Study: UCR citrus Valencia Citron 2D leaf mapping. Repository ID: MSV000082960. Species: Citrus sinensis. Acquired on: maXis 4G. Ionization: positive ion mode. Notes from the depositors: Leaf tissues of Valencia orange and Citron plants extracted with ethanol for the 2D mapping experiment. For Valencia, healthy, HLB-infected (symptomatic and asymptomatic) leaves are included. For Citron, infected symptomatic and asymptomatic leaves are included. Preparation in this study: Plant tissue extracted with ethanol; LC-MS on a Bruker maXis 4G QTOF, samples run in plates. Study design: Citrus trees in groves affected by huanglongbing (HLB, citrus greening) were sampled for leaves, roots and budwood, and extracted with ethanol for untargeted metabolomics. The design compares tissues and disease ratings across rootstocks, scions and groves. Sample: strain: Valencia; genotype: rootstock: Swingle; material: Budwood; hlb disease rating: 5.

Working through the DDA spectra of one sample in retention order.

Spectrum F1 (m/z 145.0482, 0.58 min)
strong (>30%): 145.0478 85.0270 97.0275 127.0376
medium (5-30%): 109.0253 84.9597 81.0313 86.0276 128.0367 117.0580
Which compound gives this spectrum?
Composition C6H9O4+; not identified further. Estimated probability 1.00.
Annotated peaks: 81.0313 C5H5O+ (loss of CH2O2 + H2O) | 85.0270 C4H5O2+ (loss of C2H4O2) | 97.0275 C5H5O2+ (loss of CH4O2) | 127.0376 C6H7O3+ (loss of H2O) | 145.0478 C6H9O4+ precursor

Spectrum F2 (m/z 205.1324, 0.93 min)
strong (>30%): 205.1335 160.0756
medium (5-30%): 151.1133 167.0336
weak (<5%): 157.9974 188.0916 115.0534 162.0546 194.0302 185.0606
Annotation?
Ion C12H17N2O+, likely [M+H]+ of C12H16N2O; structure open. Estimated probability 0.95.
Annotated peaks: 115.0534 C9H7+ (loss of C3H10N2O) | 160.0756 C10H10NO+ (loss of C2H7N) | 205.1335 C12H17N2O+ precursor
Ranked candidates for C12H16N2O [M+H]+: 0.12 Bufotenine, CN(C)CCc1c[nH]c2ccc(O)cc12 | 0.88 none of these

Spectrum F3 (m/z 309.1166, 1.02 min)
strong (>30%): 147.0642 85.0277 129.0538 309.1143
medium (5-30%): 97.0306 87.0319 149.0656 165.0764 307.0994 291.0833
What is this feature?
Composition C12H21O9+; not identified further. Estimated probability 0.99.
Annotated peaks: 85.0277 C4H5O2+ | 129.0538 C6H9O3+ | 147.0642 C6H11O4+ | 309.1143 C12H21O9+ precursor
Ranked candidates: 0.24 Neohesperidose, CC1OC(OC2C(O)OC(CO)C(O)C2O)C(O)C(O)C1O as [M+H-H2O]+ | 0.12 OCC1OC(OC2C3COC2C(O)CO3)C(O)C(O)C1O as [M+H]+ | 0.03 CC1(C(=O)O)OC1CCOC1OC(CO)C(O)C(O)C1O as [M+H]+ | 0.61 none of these

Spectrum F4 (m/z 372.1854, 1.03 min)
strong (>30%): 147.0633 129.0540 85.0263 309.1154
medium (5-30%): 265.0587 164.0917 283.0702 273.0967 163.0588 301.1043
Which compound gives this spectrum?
Composition C14H30NO10+; not identified further. Class: Organooxygen compounds. Estimated probability 0.99.
Annotated peaks: 85.0263 C4H5O2+ | 129.0540 C6H9O3+ | 147.0633 C6H11O4+ | 163.0588 C6H11O5+ | 164.0917 C6H14NO4+ | 273.0967 C12H17O7+ (loss of C2H13NO3) | 309.1154 C12H21O9+ (loss of C2H9NO)

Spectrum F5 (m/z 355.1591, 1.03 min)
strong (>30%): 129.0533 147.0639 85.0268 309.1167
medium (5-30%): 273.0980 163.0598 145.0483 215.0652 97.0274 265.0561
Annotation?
Ion C14H27O10+, likely [M+H]+ of C14H26O10; structure open. Estimated probability 0.93.
Annotated peaks: 85.0268 C4H5O2+ | 97.0274 C5H5O2+ | 129.0533 C6H9O3+ | 145.0483 C6H9O4+ | 147.0639 C6H11O4+ | 163.0598 C6H11O5+ | 309.1167 C12H21O9+ (loss of C2H6O)
Ranked candidates for C14H26O10 [M+H]+: 0.15 Ethyl rutinoside, CCOC1OC(COC2OC(C)C(O)C(O)C2O)C(O)C(O)C1O | 0.07 CCOC1OC(CO)C(OC2OC(C)C(O)C(O)C2O)C(O)C1O (in silico) | 0.78 none of these
